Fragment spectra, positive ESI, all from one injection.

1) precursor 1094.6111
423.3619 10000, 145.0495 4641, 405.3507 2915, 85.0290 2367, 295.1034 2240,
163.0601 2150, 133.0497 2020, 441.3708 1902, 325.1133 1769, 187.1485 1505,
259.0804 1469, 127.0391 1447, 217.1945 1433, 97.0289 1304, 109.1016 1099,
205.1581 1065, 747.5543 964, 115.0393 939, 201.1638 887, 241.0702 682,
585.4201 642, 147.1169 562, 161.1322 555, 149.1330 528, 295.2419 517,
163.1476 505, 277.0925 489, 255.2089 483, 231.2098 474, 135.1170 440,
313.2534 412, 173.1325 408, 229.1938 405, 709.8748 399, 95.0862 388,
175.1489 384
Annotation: C53H92NO22+; most likely C53H88O22 as [M+NH4]+. No structure assigned. Likely class: Prenol lipids. tR 6.0 min.
Assigned peaks: 85.0290 = C4H5O2+; 97.0289 = C5H5O2+; 109.1016 = C8H13+; 115.0393 = C5H7O3+; 133.0497 = C5H9O4+; 149.1330 = C11H17+; 163.0601 = C6H11O5+; 163.1476 = C12H19+; 205.1581 = C14H21O+; 217.1945 = C16H25+; 241.0702 = C11H13O6+; 259.0804 = C11H15O7+; 277.0925 = C11H17O8+; 295.1034 = C11H19O9+; 295.2419 = C22H31+; 313.2534 = C22H33O+; 325.1133 = C12H21O10+; 405.3507 = C30H45+; 423.3619 = C30H47O+

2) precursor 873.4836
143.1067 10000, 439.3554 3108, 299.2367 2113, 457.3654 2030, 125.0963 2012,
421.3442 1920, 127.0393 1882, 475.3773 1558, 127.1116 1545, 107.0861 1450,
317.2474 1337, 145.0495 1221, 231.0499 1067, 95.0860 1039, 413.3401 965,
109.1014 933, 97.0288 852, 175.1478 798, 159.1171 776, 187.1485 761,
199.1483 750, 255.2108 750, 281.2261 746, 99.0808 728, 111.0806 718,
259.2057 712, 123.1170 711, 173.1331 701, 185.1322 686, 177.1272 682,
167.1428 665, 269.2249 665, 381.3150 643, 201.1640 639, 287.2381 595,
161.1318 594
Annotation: C44H73O17+; most likely C44H72O17 as [M+H]+. No structure assigned. tR 5.9 min.
Assigned peaks: 95.0860 = C7H11+; 97.0288 = C5H5O2+; 99.0808 = C6H11O+; 107.0861 = C8H11+; 109.1014 = C8H13+; 111.0806 = C7H11O+; 123.1170 = C9H15+; 125.0963 = C8H13O+; 127.1116 = C8H15O+; 143.1067 = C8H15O2+; 167.1428 = C11H19O+; 177.1272 = C12H17O+; 185.1322 = C14H17+; 199.1483 = C15H19+; 231.0499 = C9H11O7+; 255.2108 = C19H27+; 259.2057 = C18H27O+; 281.2261 = C21H29+; 287.2381 = C20H31O+; 299.2367 = C21H31O+; 317.2474 = C21H33O2+; 381.3150 = C27H41O+; 413.3401 = C28H45O2+; 475.3773 = C30H51O4+

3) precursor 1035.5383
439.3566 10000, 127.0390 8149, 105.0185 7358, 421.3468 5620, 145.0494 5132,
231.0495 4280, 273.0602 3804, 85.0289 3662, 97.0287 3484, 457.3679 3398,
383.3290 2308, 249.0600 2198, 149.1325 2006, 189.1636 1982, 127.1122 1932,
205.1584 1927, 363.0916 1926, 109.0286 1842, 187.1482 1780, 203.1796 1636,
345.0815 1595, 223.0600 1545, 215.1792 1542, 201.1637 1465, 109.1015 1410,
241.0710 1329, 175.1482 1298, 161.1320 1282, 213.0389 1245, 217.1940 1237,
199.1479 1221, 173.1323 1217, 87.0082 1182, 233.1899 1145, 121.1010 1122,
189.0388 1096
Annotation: The ion is C50H83O22+. tR 6.0 min.
Assigned peaks: 85.0289 = C4H5O2+; 87.0082 = C3H3O3+; 97.0287 = C5H5O2+; 105.0185 = C3H5O4+; 109.0286 = C6H5O2+; 109.1015 = C8H13+; 127.1122 = C8H15O+; 149.1325 = C11H17+; 189.0388 = C7H9O6+; 189.1636 = C14H21+; 199.1479 = C15H19+; 203.1796 = C15H23+; 205.1584 = C14H21O+; 213.0389 = C9H9O6+; 215.1792 = C16H23+; 223.0600 = C11H11O5+; 231.0495 = C9H11O7+; 233.1899 = C16H25O+; 241.0710 = C11H13O6+; 249.0600 = C9H13O8+; 273.0602 = C11H13O8+; 345.0815 = C14H17O10+; 363.0916 = C14H19O11+; 421.3468 = C30H45O+; 439.3566 = C30H47O2+; 457.3679 = C30H49O3+

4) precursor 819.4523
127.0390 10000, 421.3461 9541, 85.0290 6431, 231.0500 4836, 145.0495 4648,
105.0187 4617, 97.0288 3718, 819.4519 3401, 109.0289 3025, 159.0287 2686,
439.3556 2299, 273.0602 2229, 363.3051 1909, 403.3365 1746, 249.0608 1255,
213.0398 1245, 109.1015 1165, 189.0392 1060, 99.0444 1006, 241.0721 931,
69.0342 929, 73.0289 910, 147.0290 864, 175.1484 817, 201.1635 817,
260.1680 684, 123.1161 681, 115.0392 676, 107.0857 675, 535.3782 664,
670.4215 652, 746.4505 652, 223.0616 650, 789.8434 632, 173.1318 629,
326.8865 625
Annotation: The ion is C44H67O14+. tR 5.9 min.
Assigned peaks: 69.0342 = C4H5O+; 73.0289 = C3H5O2+; 85.0290 = C4H5O2+; 97.0288 = C5H5O2+; 99.0444 = C5H7O2+; 105.0187 = C3H5O4+; 107.0857 = C8H11+; 109.0289 = C6H5O2+; 109.1015 = C8H13+; 115.0392 = C5H7O3+; 123.1161 = C9H15+; 147.0290 = C5H7O5+; 159.0287 = C6H7O5+; 189.0392 = C7H9O6+; 213.0398 = C9H9O6+; 231.0500 = C9H11O7+; 249.0608 = C9H13O8+; 273.0602 = C11H13O8+; 363.3051 = C27H39+; 403.3365 = C30H43+; 421.3461 = C30H45O+; 439.3556 = C30H47O2+; 535.3782 = C35H51O4+; 819.4519 = C44H67O14+ (precursor)

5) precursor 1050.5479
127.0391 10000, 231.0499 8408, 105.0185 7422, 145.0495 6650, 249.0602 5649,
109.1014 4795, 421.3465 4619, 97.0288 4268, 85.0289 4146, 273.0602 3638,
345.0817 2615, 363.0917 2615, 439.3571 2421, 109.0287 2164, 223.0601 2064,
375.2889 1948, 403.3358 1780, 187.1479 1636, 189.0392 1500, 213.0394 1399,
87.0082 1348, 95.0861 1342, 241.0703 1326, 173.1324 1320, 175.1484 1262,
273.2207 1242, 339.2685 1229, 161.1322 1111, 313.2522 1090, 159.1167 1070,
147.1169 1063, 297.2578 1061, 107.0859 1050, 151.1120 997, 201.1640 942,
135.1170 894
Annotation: C50H84NO22+; most likely C50H80O22 as [M+NH4]+. No structure assigned. tR 5.9 min.
Assigned peaks: 85.0289 = C4H5O2+; 87.0082 = C3H3O3+; 95.0861 = C7H11+; 97.0288 = C5H5O2+; 105.0185 = C3H5O4+; 107.0859 = C8H11+; 109.0287 = C6H5O2+; 109.1014 = C8H13+; 151.1120 = C10H15O+; 189.0392 = C7H9O6+; 213.0394 = C9H9O6+; 223.0601 = C11H11O5+; 231.0499 = C9H11O7+; 241.0703 = C11H13O6+; 249.0602 = C9H13O8+; 273.0602 = C11H13O8+; 273.2207 = C19H29O+; 297.2578 = C22H33+; 313.2522 = C22H33O+; 339.2685 = C24H35O+; 345.0817 = C14H17O10+; 363.0917 = C14H19O11+; 375.2889 = C24H39O3+; 403.3358 = C30H43+; 421.3465 = C30H45O+; 439.3571 = C30H47O2+

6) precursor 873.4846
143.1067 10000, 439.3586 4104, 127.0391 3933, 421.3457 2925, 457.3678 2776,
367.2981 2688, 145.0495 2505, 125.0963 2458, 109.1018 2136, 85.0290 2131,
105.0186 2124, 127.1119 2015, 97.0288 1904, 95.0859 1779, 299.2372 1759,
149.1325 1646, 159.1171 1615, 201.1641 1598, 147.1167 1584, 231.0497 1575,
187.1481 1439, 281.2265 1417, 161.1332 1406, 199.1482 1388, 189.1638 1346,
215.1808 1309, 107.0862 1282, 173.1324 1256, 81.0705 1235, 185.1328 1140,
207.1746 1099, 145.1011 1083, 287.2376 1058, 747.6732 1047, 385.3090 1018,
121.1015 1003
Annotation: C44H73O17+; most likely C44H72O17 as [M+H]+. No structure assigned. tR 6.0 min.
Assigned peaks: 81.0705 = C6H9+; 85.0290 = C4H5O2+; 95.0859 = C7H11+; 97.0288 = C5H5O2+; 105.0186 = C3H5O4+; 107.0862 = C8H11+; 109.1018 = C8H13+; 125.0963 = C8H13O+; 127.1119 = C8H15O+; 143.1067 = C8H15O2+; 149.1325 = C11H17+; 185.1328 = C14H17+; 189.1638 = C14H21+; 199.1482 = C15H19+; 207.1746 = C14H23O+; 231.0497 = C9H11O7+; 281.2265 = C21H29+; 287.2376 = C20H31O+; 299.2372 = C21H31O+; 385.3090 = C26H41O2+; 421.3457 = C30H45O+; 439.3586 = C30H47O2+; 457.3678 = C30H49O3+

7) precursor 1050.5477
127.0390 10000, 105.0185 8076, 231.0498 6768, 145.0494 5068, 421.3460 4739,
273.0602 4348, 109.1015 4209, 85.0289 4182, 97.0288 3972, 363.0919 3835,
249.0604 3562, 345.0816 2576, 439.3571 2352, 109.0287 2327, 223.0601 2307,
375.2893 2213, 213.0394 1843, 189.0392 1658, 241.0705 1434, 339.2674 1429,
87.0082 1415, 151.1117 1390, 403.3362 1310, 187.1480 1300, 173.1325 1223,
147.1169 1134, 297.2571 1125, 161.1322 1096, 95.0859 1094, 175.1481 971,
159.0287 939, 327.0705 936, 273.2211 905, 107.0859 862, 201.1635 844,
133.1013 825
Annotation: C50H84NO22+; most likely C50H80O22 as [M+NH4]+. No structure assigned. tR 6.0 min.
Assigned peaks: 85.0289 = C4H5O2+; 87.0082 = C3H3O3+; 95.0859 = C7H11+; 97.0288 = C5H5O2+; 105.0185 = C3H5O4+; 107.0859 = C8H11+; 109.0287 = C6H5O2+; 109.1015 = C8H13+; 151.1117 = C10H15O+; 159.0287 = C6H7O5+; 189.0392 = C7H9O6+; 213.0394 = C9H9O6+; 223.0601 = C11H11O5+; 231.0498 = C9H11O7+; 241.0705 = C11H13O6+; 249.0604 = C9H13O8+; 273.0602 = C11H13O8+; 273.2211 = C19H29O+; 297.2571 = C22H33+; 327.0705 = C14H15O9+; 339.2674 = C24H35O+; 345.0816 = C14H17O10+; 363.0919 = C14H19O11+; 375.2893 = C24H39O3+; 403.3362 = C30H43+; 421.3460 = C30H45O+; 439.3571 = C30H47O2+

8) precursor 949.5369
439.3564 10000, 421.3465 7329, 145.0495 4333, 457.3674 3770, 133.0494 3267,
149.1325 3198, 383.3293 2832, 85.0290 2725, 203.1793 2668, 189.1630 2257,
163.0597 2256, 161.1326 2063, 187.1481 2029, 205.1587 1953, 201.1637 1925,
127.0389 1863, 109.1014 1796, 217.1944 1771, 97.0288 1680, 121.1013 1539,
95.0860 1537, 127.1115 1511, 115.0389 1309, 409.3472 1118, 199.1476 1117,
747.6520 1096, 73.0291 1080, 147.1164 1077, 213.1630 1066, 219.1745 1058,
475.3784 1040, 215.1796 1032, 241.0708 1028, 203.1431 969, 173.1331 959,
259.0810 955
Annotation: C47H81O19+; most likely C47H80O19 as [M+H]+. No structure assigned. tR 6.0 min.
Assigned peaks: 73.0291 = C3H5O2+; 85.0290 = C4H5O2+; 95.0860 = C7H11+; 97.0288 = C5H5O2+; 109.1014 = C8H13+; 115.0389 = C5H7O3+; 127.1115 = C8H15O+; 133.0494 = C5H9O4+; 149.1325 = C11H17+; 163.0597 = C6H11O5+; 189.1630 = C14H21+; 199.1476 = C15H19+; 203.1431 = C14H19O+; 203.1793 = C15H23+; 205.1587 = C14H21O+; 213.1630 = C16H21+; 215.1796 = C16H23+; 217.1944 = C16H25+; 219.1745 = C15H23O+; 241.0708 = C11H13O6+; 259.0810 = C11H15O7+; 409.3472 = C29H45O+; 421.3465 = C30H45O+; 439.3564 = C30H47O2+; 457.3674 = C30H49O3+; 475.3784 = C30H51O4+

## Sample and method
Species: Thalictrum dioicum
Mass spectrometer: Orbitrap Fusion
Study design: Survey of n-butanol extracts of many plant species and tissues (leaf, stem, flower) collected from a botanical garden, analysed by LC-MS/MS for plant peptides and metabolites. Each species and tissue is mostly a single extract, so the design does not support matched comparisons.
Setting: botanical garden, adult live plants
Material: leaf
Study: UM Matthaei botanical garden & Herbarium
